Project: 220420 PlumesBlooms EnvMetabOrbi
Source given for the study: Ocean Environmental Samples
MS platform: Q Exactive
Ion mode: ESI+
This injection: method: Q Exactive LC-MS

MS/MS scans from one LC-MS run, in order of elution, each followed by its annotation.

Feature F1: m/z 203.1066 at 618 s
203.1068 (5825) "C13H15O2+ precursor"
185.1325 (428)
175.1118 (2010) "C12H15O+ loss of CO"
161.0963 (10000) "C11H13O+ loss of C2H2O"
157.1014 (357)
147.0807 (338)
133.1013 (404) "C10H13+ loss of C3H2O2"
119.0856 (274)
105.0696 (327)
Interpretation: Composition C13H15O2+; not identified further. Estimated probability 1.00.

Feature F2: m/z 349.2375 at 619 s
349.2371 (1968) "C21H33O4+ precursor"
263.1644 (2294) "C16H23O3+ loss of C5H10O"
233.1539 (2568) "C15H21O2+ loss of C6H12O2"
225.1124 (4634) "C12H17O4+ loss of C9H16"
207.1018 (4502) "C12H15O3+ loss of C9H18O"
189.0911 (5195) "C12H13O2+ loss of C9H20O2"
161.0963 (6948) "C11H13O+ loss of C10H20O3"
151.1118 (2117) "C10H15O+ loss of C11H18O3"
147.0805 (2356) "C10H11O+"
135.1169 (2299) "C10H15+"
133.1013 (5947) "C10H13+"
123.1169 (2822) "C9H15+"
109.1013 (10000) "C8H13+"
83.0494 (1893) "C5H7O+"
Interpretation: Composition C21H33O4+; not identified further. Estimated probability 1.00.

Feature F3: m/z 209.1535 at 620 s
209.1537 (1484) "C13H21O2+ precursor"
177.1274 (355)
159.1171 (280)
139.0754 (10000) "C8H11O2+ loss of C5H10"
121.0649 (410) "C8H9O+ loss of C5H12O"
111.0805 (2808) "C7H11O+ loss of C6H10O"
109.0649 (571) "C7H9O+ loss of C6H12O"
107.0856 (229)
95.0492 (202)
93.0700 (378)
81.0701 (756) "C6H9+ loss of C7H12O2"
79.0545 (978) "C6H7+ loss of C7H14O2"
Interpretation: Composition C13H21O2+; not identified further. Estimated probability 1.00.

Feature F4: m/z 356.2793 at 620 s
275.1645 (278)
227.1281 (10000) "C12H19O4+ loss of C8H19N"
209.1174 (330)
165.0912 (4453) "C10H13O2+ loss of C10H25NO2"
147.0805 (305)
139.0755 (558) "C8H11O2+"
137.0600 (201)
133.0860 (1431)
121.0649 (5229) "C8H9O+"
95.0493 (234)
93.0700 (616) "C7H9+"
89.0599 (2190)
Interpretation: Composition C20H38NO4+; not identified further. Likely class: Benzene and substituted derivatives. Estimated probability 1.00.

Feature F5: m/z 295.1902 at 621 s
263.1645 (10000) "C16H23O3+ loss of CH4O"
239.1281 (2625) "C13H19O4+ loss of C4H8"
235.1696 (1731) "C15H23O2+ loss of C2H4O2"
222.1208 (1104)
221.1539 (3228) "C14H21O2+ loss of C3H6O2"
221.1199 (632)
207.1018 (2915) "C12H15O3+ loss of C5H12O"
203.1433 (7358) "C14H19O+ loss of C3H8O3"
189.1273 (1571) "C13H17O+ loss of C4H10O3"
179.1068 (1896) "C11H15O2+ loss of C6H12O2"
165.0912 (5259) "C10H13O2+ loss of C7H14O2"
161.0963 (1511) "C11H13O+ loss of C6H14O3"
131.0704 (2451) "C6H11O3+ loss of C11H16O"
119.0856 (645) "C9H11+ loss of C8H16O4"
Interpretation: C17H27O4+; most likely C17H26O4 as [M+H]+. No structure assigned. Estimated probability 0.89.

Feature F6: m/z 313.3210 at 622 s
313.3216 (10000) "C19H41N2O+ precursor"
268.2636 (254) "C17H34NO+ loss of C2H7N"
184.1690 (199)
172.1697 (5640) "C10H22NO+ loss of C9H19N"
147.0651 (155)
142.1592 (4441) "C9H20N+ loss of C10H21NO"
137.0963 (143)
130.1589 (189)
129.0547 (363)
111.0442 (448)
109.1012 (208)
101.0598 (264)
95.0856 (182)
81.0700 (126)
Interpretation: C19H41N2O+; most likely C19H40N2O as [M+H]+. No structure assigned. Likely class: Carboxylic acids and derivatives. Estimated probability 0.97.
Candidates for C19H40N2O [M+H]+, with the chance of each: CCCCCCCCNCCC(=O)NCCCCCCCC (in silico), p=0.10 | not listed, p=0.90

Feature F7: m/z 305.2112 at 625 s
305.2108 (8354) "C19H29O3+ precursor"
273.1847 (10000) "C18H25O2+ loss of CH4O"
245.1535 (2020) "C16H21O2+ loss of C3H8O"
163.1121 (5176) "C11H15O+ loss of C8H14O2"
147.0808 (2974) "C10H11O+ loss of C9H18O2"
135.0805 (2222) "C9H11O+ loss of C10H18O2"
133.1014 (1989) "C10H13+ loss of C9H16O3"
121.0647 (2908) "C8H9O+ loss of C11H20O2"
109.1012 (1895) "C8H13+ loss of C11H16O3"
107.0857 (2301) "C8H11+ loss of C11H18O3"
95.0856 (1935) "C7H11+"
93.0703 (1833) "C7H9+"
89.0598 (2477)
81.0701 (2000) "C6H9+"
Interpretation: Composition C19H29O3+; not identified further. Estimated probability 1.00.

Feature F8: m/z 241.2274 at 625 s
241.2278 (1503) "C14H29N2O+ precursor"
224.2011 (312)
156.1386 (2764) "C9H18NO+ loss of C5H11N"
112.0759 (10000) "C6H10NO+ loss of C8H19N"
100.0759 (276)
Interpretation: Composition C14H29N2O+; not identified further. Estimated probability 0.99.
Candidates for C14H28N2O [M+H]+, with the chance of each: N,N-dibutylpiperidine-1-carboxamide, CCCCN(CCCC)C(=O)N1CCCCC1, p=0.30 | not listed, p=0.70

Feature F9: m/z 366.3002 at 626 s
366.3034 (1724) "C22H40NO3+ precursor"
349.2736 (10000) "C22H37O3+ loss of NH3"
348.2905 (1802) "C22H38NO2+ loss of H2O"
331.2631 (5366) "C22H35O2+ loss of H2O + NH3"
321.2803 (2595)
303.2685 (5308) "C21H35O+ loss of CH5NO2"
243.2112 (2559)
165.1276 (2949) "C11H17O+"
113.0961 (2683) "C7H13O+"
109.1012 (2043) "C8H13+"
95.0856 (3406) "C7H11+"
89.0600 (2050)
85.1014 (3699) "C6H13+"
81.0702 (2844) "C6H9+"
Interpretation: Composition C22H40NO3+; not identified further. Estimated probability 1.00.

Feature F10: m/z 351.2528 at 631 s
351.2531 (1405) "C21H35O4+ precursor"
319.2270 (10000) "C20H31O3+ loss of CH4O"
181.1223 (2030) "C11H17O2+ loss of C10H18O2"
165.0911 (589) "C10H13O2+ loss of C11H22O2"
163.1118 (1223) "C11H15O+ loss of C10H20O3"
153.1274 (1013) "C10H17O+ loss of C11H18O3"
151.1118 (644) "C10H15O+"
149.0962 (2954) "C10H13O+"
147.1169 (680) "C11H15+"
121.1012 (1924) "C9H13+"
107.0856 (757) "C8H11+"
95.0856 (443) "C7H11+"
93.0699 (891) "C7H9+"
81.0701 (618) "C6H9+"
Interpretation: Composition C21H35O4+; not identified further. Estimated probability 1.00.

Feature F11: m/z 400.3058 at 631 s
351.2534 (4768) "C21H35O4+ loss of CH7NO"
319.2271 (10000) "C20H31O3+ loss of C2H11NO2"
183.1379 (275)
181.1225 (1120) "C11H17O2+"
163.1119 (398)
153.1276 (459) "C10H17O+"
151.1121 (271)
149.0964 (1140) "C10H13O+"
147.1171 (401) "C11H15+"
121.1012 (757) "C9H13+"
107.0857 (257)
95.0857 (241)
93.0699 (241)
81.0701 (328)
Interpretation: C22H42NO5+; most likely C22H38O5 as [M+NH4]+. No structure assigned. Estimated probability 0.98.

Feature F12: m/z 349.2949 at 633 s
349.2988 (629) "C19H41O5+ precursor"
331.2257 (421)
317.2105 (487)
195.1229 (2445) "C8H19O5+ loss of C11H22"
177.1119 (495)
151.0968 (639) "C6H15O4+ loss of C13H26O"
133.0860 (4209)
107.0854 (294)
107.0704 (576) "C4H11O3+"
97.1013 (367)
91.8916 (227)
89.0598 (10000)
85.1013 (1827) "C6H13+"
83.0856 (240)
Interpretation: C19H41O5+; most likely C19H40O5 as [M+H]+. No structure assigned. Likely class: Organooxygen compounds. Estimated probability 0.97.
Candidates for C19H40O5 [M+H]+, with the chance of each: 2-[2-[2-(2-undecoxyethoxy)ethoxy]ethoxy]ethanol, CCCCCCCCCCCOCCOCCOCCOCCO, p=0.30 | 2-[2-[2-[2-(3-methyldecoxy)ethoxy]ethoxy]ethoxy]ethanol, CCCCCCCC(C)CCOCCOCCOCCOCCO, p=0.06 | 2-[2-[2-[2-(2-methyldecoxy)ethoxy]ethoxy]ethoxy]ethanol, CCCCCCCCC(C)COCCOCCOCCOCCO, p=0.05 | 2-[2-[2-[2-(9-methyldecoxy)ethoxy]ethoxy]ethoxy]ethanol, CC(C)CCCCCCCCOCCOCCOCCOCCO, p=0.04 | 2-[2-[2-[2-(4-methyldecoxy)ethoxy]ethoxy]ethoxy]ethanol, CCCCCCC(C)CCCOCCOCCOCCOCCO, p=0.03 | not listed, p=0.52
